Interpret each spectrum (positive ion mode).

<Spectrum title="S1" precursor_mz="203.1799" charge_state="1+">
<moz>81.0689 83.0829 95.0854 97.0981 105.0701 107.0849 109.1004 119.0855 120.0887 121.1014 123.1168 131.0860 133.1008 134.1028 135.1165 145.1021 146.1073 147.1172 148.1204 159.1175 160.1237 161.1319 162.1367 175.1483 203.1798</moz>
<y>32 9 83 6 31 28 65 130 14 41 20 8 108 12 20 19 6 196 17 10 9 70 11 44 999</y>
<ion>"C6H9+" "" "C7H11+" "" "C8H9+ (C7H14 lost)" "C8H11+ (C7H12 lost)" "C8H13+ (C7H10 lost)" "C9H11+ (C6H12 lost)" "" "C9H13+ (C6H10 lost)" "C9H15+ (C6H8 lost)" "C10H11+ (C5H12 lost)" "C10H13+ (C5H10 lost)" "" "C10H15+ (C5H8 lost)" "C11H13+ (C4H10 lost)" "" "C11H15+ (C4H8 lost)" "" "C12H15+ (C3H8 lost)" "" "C12H17+ (C3H6 lost)" "" "C13H19+ (C2H4 lost)" "C15H23+ precursor"</ion>
</Spectrum>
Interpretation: The ion is C15H23+. (p = 1.00). RT = 479 s

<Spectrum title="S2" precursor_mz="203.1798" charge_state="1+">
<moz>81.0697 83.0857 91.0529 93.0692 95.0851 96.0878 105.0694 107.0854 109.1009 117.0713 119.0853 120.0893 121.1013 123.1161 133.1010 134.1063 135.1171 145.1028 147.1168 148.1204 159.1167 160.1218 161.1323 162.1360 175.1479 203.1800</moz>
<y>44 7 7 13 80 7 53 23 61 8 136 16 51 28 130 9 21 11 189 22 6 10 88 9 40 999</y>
<ion>"C6H9+" "" "" "C7H9+" "C7H11+" "" "C8H9+ (C7H14 lost)" "C8H11+ (C7H12 lost)" "C8H13+ (C7H10 lost)" "C9H9+ (C6H14 lost)" "C9H11+ (C6H12 lost)" "" "C9H13+ (C6H10 lost)" "C9H15+ (C6H8 lost)" "C10H13+ (C5H10 lost)" "" "C10H15+ (C5H8 lost)" "" "C11H15+ (C4H8 lost)" "" "" "" "C12H17+ (C3H6 lost)" "" "C13H19+ (C2H4 lost)" "C15H23+ precursor"</ion>
</Spectrum>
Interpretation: The ion is C15H23+. (p = 1.00). RT = 480 s

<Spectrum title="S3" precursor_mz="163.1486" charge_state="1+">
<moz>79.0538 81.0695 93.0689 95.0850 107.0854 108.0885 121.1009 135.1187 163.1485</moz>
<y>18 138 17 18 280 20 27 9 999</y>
<ion>"C6H7+ (C6H12 lost)" "C6H9+ (C6H10 lost)" "C7H9+ (C5H10 lost)" "C7H11+ (C5H8 lost)" "C8H11+ (C4H8 lost)" "" "C9H13+ (C3H6 lost)" "" "C12H19+ precursor"</ion>
</Spectrum>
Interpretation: The ion is C12H19+. (p = 1.00). RT = 481 s

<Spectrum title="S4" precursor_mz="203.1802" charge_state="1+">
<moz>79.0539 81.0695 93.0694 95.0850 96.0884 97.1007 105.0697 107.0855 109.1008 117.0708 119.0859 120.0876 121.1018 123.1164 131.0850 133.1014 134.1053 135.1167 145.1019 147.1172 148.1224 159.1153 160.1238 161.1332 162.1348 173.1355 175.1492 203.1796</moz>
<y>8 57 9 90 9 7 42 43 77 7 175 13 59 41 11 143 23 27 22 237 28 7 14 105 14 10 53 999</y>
<ion>"" "C6H9+" "" "C7H11+" "" "" "C8H9+ (C7H14 lost)" "C8H11+ (C7H12 lost)" "C8H13+ (C7H10 lost)" "" "C9H11+ (C6H12 lost)" "" "C9H13+ (C6H10 lost)" "C9H15+ (C6H8 lost)" "C10H11+ (C5H12 lost)" "C10H13+ (C5H10 lost)" "" "C10H15+ (C5H8 lost)" "C11H13+ (C4H10 lost)" "C11H15+ (C4H8 lost)" "" "" "" "C12H17+ (C3H6 lost)" "" "" "C13H19+ (C2H4 lost)" "C15H23+ precursor"</ion>
</Spectrum>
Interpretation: The ion is C15H23+. (p = 1.00). RT = 481 s

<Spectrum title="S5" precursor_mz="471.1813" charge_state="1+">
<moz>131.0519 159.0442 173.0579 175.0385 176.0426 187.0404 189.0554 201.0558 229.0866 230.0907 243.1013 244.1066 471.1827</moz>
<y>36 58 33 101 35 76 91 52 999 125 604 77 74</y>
<ion>"" "C10H7O2+" "" "C10H7O3+" "" "C11H7O3+" "C11H9O3+" "C12H9O3+" "C14H13O3+" "" "C15H15O3+" "" "C29H27O6+ precursor"</ion>
</Spectrum>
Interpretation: The ion is C29H27O6+. Likely class: Coumarins and derivatives. (p = 0.95). RT = 486 s

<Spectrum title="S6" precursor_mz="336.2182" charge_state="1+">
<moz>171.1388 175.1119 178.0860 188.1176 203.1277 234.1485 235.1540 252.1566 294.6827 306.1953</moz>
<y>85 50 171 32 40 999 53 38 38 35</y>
<ion>"C10H19O2+" "C12H15O+" "C10H12NO2+" "" "" "C14H20NO2+" "" "" "" ""</ion>
</Spectrum>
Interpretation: Ion C19H30NO4+, likely [M+H]+ of C19H29NO4; structure open. (p = 0.90). RT = 493 s

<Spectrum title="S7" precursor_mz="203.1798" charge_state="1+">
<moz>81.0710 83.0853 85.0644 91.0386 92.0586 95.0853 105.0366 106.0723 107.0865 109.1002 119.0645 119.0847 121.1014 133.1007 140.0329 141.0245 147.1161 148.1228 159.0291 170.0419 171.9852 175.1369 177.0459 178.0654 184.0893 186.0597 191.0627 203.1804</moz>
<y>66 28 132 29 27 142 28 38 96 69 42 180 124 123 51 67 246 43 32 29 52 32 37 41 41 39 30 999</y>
<ion>"C6H9+" "C6H11+" "" "" "" "C7H11+" "" "" "C8H11+ (C7H12 lost)" "C8H13+ (C7H10 lost)" "" "C9H11+ (C6H12 lost)" "C9H13+ (C6H10 lost)" "C10H13+ (C5H10 lost)" "" "" "C11H15+ (C4H8 lost)" "" "" "" "" "" "" "" "" "" "" "C15H23+ precursor"</ion>
</Spectrum>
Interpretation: The ion is C15H23+. (p = 1.00). RT = 497 s

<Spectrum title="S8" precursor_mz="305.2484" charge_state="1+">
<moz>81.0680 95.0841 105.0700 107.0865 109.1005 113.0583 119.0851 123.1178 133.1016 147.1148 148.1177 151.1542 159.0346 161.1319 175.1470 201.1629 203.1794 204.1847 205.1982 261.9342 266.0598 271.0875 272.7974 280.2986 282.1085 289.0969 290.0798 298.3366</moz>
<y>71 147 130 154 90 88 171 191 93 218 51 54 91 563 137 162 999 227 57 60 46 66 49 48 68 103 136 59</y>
<ion>"" "C7H11+" "C8H9+" "C8H11+" "C8H13+" "" "C9H11+" "C9H15+" "C10H13+" "" "" "" "" "C12H17+" "C13H19+" "C15H21+" "C15H23+" "" "" "" "" "" "" "" "" "" "" ""</ion>
</Spectrum>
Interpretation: The ion is C20H33O2+. (p = 1.00). RT = 508 s

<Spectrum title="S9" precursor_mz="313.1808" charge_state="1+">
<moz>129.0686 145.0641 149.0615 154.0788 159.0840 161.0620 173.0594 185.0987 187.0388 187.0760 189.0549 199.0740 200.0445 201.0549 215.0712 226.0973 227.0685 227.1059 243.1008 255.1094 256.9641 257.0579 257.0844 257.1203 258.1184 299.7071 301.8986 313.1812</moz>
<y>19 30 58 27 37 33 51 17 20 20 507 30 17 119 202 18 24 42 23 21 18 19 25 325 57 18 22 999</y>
<ion>"" "C10H9O+" "" "" "" "" "C11H9O2+" "" "" "" "C11H9O3+" "C13H11O2+" "" "C12H9O3+" "C13H11O3+ (C7H14 lost)" "" "C14H11O3+ (C6H14 lost)" "C15H15O2+ (C5H10O lost)" "C15H15O3+ (C5H10 lost)" "" "" "" "" "" "" "" "" "C20H25O3+ precursor"</ion>
</Spectrum>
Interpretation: Ion C20H25O3+, likely [M+H]+ of C20H24O3; structure open. (p = 0.92). RT = 512 s

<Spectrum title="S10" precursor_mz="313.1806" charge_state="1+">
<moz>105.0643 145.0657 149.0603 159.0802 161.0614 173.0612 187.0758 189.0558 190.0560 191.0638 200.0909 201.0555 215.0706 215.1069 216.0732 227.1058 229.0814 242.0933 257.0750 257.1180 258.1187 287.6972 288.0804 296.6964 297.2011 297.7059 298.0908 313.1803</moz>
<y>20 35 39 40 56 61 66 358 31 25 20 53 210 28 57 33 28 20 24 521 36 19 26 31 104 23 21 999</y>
<ion>"" "C10H9O+" "C9H9O2+" "C11H11O+" "" "C11H9O2+" "C12H11O2+" "C11H9O3+" "" "" "" "C12H9O3+" "C13H11O3+ (C7H14 lost)" "C14H15O2+ (C6H10O lost)" "" "C15H15O2+ (C5H10O lost)" "" "" "" "C16H17O3+ (C4H8 lost)" "" "" "" "" "" "" "" "C20H25O3+ precursor"</ion>
</Spectrum>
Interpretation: Ion C20H25O3+, likely [M+H]+ of C20H24O3; structure open. (p = 0.91). RT = 513 s

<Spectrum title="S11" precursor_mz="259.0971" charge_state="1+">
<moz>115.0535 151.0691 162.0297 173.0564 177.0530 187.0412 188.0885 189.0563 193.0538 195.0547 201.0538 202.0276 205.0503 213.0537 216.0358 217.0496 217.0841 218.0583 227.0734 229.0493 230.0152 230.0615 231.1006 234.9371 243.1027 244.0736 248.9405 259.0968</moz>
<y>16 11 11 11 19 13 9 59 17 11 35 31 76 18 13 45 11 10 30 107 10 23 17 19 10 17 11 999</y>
<ion>"C9H7+" "" "" "" "" "" "" "C11H9O3+ (C4H6O lost)" "" "" "C12H9O3+ (C3H6O lost)" "" "C11H9O4+ (C4H6 lost)" "C13H9O3+ (C2H6O lost)" "" "C12H9O4+ (C3H6 lost)" "C13H13O3+ (C2H2O lost)" "" "" "C13H9O4+ (C2H6 lost)" "" "" "C14H15O3+ (CO lost)" "" "" "" "" "C15H15O4+ precursor"</ion>
</Spectrum>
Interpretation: The ion is C15H15O4+. (p = 1.00). RT = 515 s

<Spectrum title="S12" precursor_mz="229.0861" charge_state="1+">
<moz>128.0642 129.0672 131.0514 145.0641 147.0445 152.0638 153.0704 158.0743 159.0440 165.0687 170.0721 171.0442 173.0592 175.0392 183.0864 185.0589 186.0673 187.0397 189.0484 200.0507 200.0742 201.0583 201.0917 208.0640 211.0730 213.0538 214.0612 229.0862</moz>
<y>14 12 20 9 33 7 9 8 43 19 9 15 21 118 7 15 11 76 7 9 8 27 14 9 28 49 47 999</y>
<ion>"" "" "" "C10H9O+ (C4H4O2 lost)" "C9H7O2+ (C5H6O lost)" "" "C12H9+ (C2H4O3 lost)" "" "C10H7O2+ (C4H6O lost)" "C13H9+ (CH2O2 + H2O lost)" "" "C11H7O2+ (C3H6O lost)" "C11H9O2+ (C3H4O lost)" "C10H7O3+ (C4H6 lost)" "" "C12H9O2+ (C2H4O lost)" "" "C11H7O3+ (C3H6 lost)" "" "" "" "" "C13H13O2+ (CO lost)" "" "" "C13H9O3+ (CH4 lost)" "" "C14H13O3+ precursor"</ion>
</Spectrum>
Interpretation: The ion is C14H13O3+. (p = 1.00). RT = 519 s

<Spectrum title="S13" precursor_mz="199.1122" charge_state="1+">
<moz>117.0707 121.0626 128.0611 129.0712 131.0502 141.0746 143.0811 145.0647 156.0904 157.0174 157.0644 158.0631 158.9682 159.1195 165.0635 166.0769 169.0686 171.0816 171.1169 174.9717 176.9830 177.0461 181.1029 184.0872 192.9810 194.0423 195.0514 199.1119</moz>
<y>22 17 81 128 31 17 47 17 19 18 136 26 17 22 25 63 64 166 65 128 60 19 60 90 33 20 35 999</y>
<ion>"C9H9+ (C5H6O lost)" "" "" "C10H9+ (C4H6O lost)" "C9H7O+ (C5H8 lost)" "" "" "C10H9O+ (C4H6 lost)" "" "" "C11H9O+ (C3H6 lost)" "" "" "" "" "" "" "C12H11O+ (C2H4 lost)" "C13H15+ (CO lost)" "" "" "" "C14H13+ (H2O lost)" "" "" "" "" "C14H15O+ precursor"</ion>
</Spectrum>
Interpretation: The ion is C14H15O+. (p = 0.95). RT = 519 s.
Structure candidates for C14H14O [M+H]+, most likely first: C=C1CCC2(C)c3ccccc3C(=O)C12 0.08; 1-methyl-1,2,9,9a-tetrahydrofluoren-3-one, CC1CC(=O)C=C2c3ccccc3CC21 0.06; 3,3-dimethyl-4H-dibenzofuran, CC1(C)C=Cc2c(oc3ccccc23)C1 0.05; not listed 0.81

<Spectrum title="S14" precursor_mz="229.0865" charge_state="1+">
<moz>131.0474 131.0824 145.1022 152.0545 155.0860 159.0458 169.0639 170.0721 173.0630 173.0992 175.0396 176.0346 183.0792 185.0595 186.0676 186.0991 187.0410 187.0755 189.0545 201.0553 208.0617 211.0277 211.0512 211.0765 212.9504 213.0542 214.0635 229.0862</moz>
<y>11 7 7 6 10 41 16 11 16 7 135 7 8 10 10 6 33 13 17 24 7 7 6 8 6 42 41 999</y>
<ion>"" "" "C11H13+ (C3O3 lost)" "" "C12H11+ (C2H2O3 lost)" "" "C12H9O+ (C2H4O2 lost)" "" "" "" "C10H7O3+ (C4H6 lost)" "" "C13H11O+ (CH2O2 lost)" "C12H9O2+ (C2H4O lost)" "" "" "" "C12H11O2+ (C2H2O lost)" "C11H9O3+ (C3H4 lost)" "C12H9O3+ (C2H4 lost)" "" "" "" "C14H11O2+ (H2O lost)" "" "C13H9O3+ (CH4 lost)" "" "C14H13O3+ precursor"</ion>
</Spectrum>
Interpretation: Ion C14H13O3+, likely [M+H]+ of C14H12O3; structure open. (p = 0.95). RT = 522 s.
Structure candidates for C14H12O3 [M+H]+, most likely first: Seselin, CC1(C)C=Cc2c(ccc3ccc(=O)oc23)O1 0.19; Xanthyletin, CC1(C)C=Cc2cc3ccc(=O)oc3cc2O1 0.11; not listed 0.70

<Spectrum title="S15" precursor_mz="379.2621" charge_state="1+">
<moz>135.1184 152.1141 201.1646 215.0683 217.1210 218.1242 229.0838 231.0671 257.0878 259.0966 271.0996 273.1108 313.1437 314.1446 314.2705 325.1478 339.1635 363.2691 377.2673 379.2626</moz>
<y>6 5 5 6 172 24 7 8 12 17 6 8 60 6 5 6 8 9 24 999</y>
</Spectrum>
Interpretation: The ion is C24H36NaO2+. Another ion of the same compound would help confirm this. (p = 0.98). RT = 523 s

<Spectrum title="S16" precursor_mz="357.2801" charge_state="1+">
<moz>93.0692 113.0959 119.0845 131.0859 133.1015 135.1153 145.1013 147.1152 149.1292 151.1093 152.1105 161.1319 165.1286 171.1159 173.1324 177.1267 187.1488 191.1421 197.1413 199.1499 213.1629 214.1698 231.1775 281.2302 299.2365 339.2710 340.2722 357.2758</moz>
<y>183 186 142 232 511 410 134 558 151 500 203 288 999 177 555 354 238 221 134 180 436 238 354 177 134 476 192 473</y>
<ion>"C7H9+" "C7H13O+" "C9H11+" "C10H11+" "C10H13+" "" "C11H13+" "" "" "" "" "C12H17+" "C11H17O+" "C13H15+" "C13H17+" "C12H17O+" "C14H19+" "C13H19O+" "" "C15H19+" "C16H21+" "" "" "" "C21H31O+ (C3H6O lost)" "C24H35O+ (H2O lost)" "" "C24H37O2+ precursor"</ion>
</Spectrum>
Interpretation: The ion is C24H37O2+. (p = 1.00). RT = 523 s

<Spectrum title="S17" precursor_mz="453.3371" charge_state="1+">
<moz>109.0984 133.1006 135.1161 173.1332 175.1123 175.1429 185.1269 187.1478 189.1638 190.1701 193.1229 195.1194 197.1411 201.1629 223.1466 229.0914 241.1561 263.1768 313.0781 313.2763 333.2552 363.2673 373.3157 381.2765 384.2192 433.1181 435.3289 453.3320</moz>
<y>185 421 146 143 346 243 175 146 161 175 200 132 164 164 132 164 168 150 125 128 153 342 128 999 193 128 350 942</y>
<ion>"" "C10H13+" "C10H15+" "C13H17+" "C12H15O+" "" "" "C14H19+" "C14H21+" "" "C12H17O2+" "" "" "C15H21+" "C17H19+" "" "" "" "" "C19H37O3+" "C25H33+" "C26H35O+ (C4H10O2 lost)" "" "C26H37O2+ (C4H8O lost)" "" "" "C30H43O2+ (H2O lost)" "C30H45O3+ precursor"</ion>
</Spectrum>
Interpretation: The ion is C30H45O3+. (p = 0.96). RT = 527 s

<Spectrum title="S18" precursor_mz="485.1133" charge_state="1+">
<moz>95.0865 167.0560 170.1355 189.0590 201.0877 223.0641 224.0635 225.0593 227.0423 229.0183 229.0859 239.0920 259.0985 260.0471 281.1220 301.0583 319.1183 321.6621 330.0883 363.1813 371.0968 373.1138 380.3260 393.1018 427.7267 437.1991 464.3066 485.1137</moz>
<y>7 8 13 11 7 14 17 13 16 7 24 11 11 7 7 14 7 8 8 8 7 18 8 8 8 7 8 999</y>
<ion>"C7H11+" "" "C10H17FN+" "C8H13O3S+" "" "" "" "" "" "" "" "" "" "" "" "" "" "" "" "" "" "" "" "" "" "" "" "C23H21F3N2NaO3S+ precursor"</ion>
</Spectrum>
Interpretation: The ion is C23H21F3N2NaO3S+. Another ion of the same compound would help confirm this. (p = 0.90). RT = 547 s

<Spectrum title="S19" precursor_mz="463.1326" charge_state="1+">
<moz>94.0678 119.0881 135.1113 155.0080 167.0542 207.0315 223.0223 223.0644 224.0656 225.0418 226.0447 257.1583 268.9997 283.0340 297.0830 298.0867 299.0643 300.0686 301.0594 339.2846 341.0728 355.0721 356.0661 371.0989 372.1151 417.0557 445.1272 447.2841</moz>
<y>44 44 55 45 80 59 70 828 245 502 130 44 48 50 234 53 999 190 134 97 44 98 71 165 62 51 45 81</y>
<ion>"" "" "" "" "C6H12FO2S+" "" "" "" "" "" "" "" "" "" "" "" "" "" "" "" "" "" "" "" "" "" "" ""</ion>
</Spectrum>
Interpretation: The ion is C23H22F3N2O3S+. (p = 0.92). RT = 547 s

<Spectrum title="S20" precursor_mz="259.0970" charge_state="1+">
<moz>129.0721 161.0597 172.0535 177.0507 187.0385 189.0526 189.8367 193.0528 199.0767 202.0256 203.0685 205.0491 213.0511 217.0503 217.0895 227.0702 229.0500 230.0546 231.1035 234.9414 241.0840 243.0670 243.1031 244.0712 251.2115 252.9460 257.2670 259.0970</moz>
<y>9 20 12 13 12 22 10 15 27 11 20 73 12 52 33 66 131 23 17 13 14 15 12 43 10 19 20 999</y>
<ion>"" "C10H9O2+ (C5H6O2 lost)" "" "" "C11H7O3+ (C4H8O lost)" "" "" "" "C13H11O2+ (C2H4O2 lost)" "" "C12H11O3+ (C3H4O lost)" "C11H9O4+ (C4H6 lost)" "" "C12H9O4+ (C3H6 lost)" "" "C14H11O3+ (CH4O lost)" "C13H9O4+ (C2H6 lost)" "" "C14H15O3+ (CO lost)" "" "C15H13O3+ (H2O lost)" "C14H11O4+ (CH4 lost)" "" "" "" "" "" "C15H15O4+ precursor"</ion>
</Spectrum>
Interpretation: The ion is C15H15O4+. (p = 1.00). RT = 549 s

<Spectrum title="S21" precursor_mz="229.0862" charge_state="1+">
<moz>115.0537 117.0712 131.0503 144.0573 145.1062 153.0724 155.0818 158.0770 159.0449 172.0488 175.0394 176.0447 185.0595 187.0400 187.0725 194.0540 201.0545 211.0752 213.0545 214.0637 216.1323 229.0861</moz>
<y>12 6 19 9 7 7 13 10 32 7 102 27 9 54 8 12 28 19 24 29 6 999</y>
<ion>"C9H7+" "C9H9+" "C9H7O+ (C5H6O2 lost)" "" "" "" "" "" "C10H7O2+ (C4H6O lost)" "" "C10H7O3+ (C4H6 lost)" "" "C12H9O2+ (C2H4O lost)" "C11H7O3+ (C3H6 lost)" "" "" "C12H9O3+ (C2H4 lost)" "C14H11O2+ (H2O lost)" "C13H9O3+ (CH4 lost)" "" "" "C14H13O3+ precursor"</ion>
</Spectrum>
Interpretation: The ion is C14H13O3+. (p = 1.00). RT = 552 s

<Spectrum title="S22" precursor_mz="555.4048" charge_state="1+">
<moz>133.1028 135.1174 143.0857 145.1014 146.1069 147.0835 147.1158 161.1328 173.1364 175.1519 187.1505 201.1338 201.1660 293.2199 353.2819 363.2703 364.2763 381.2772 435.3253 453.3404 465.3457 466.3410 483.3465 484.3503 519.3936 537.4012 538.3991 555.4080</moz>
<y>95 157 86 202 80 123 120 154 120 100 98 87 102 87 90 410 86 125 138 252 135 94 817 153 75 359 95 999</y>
<ion>"" "C10H15+" "C11H11+" "C11H13+" "" "" "C11H15+" "C12H17+" "" "" "" "" "" "" "C25H37O+" "C26H35O+" "" "C26H37O2+" "C30H43O2+" "C30H45O3+" "" "" "C31H47O4+ (C4H8O lost)" "" "" "" "" "C35H55O5+ precursor"</ion>
</Spectrum>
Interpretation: The ion is C35H55O5+. (p = 0.94). RT = 563 s

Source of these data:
Organism: Citrus sinensis
MS platform: maXis 4G
Preparation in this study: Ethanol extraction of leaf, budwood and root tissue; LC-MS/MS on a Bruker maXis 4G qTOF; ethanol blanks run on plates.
Strain: Parson Brown scion
Extract: ethanol
Material: Roots
Genotype: rootstock Sour Orange
Setting: orchard grove
Disease rating: 4
Health: Sick
Project: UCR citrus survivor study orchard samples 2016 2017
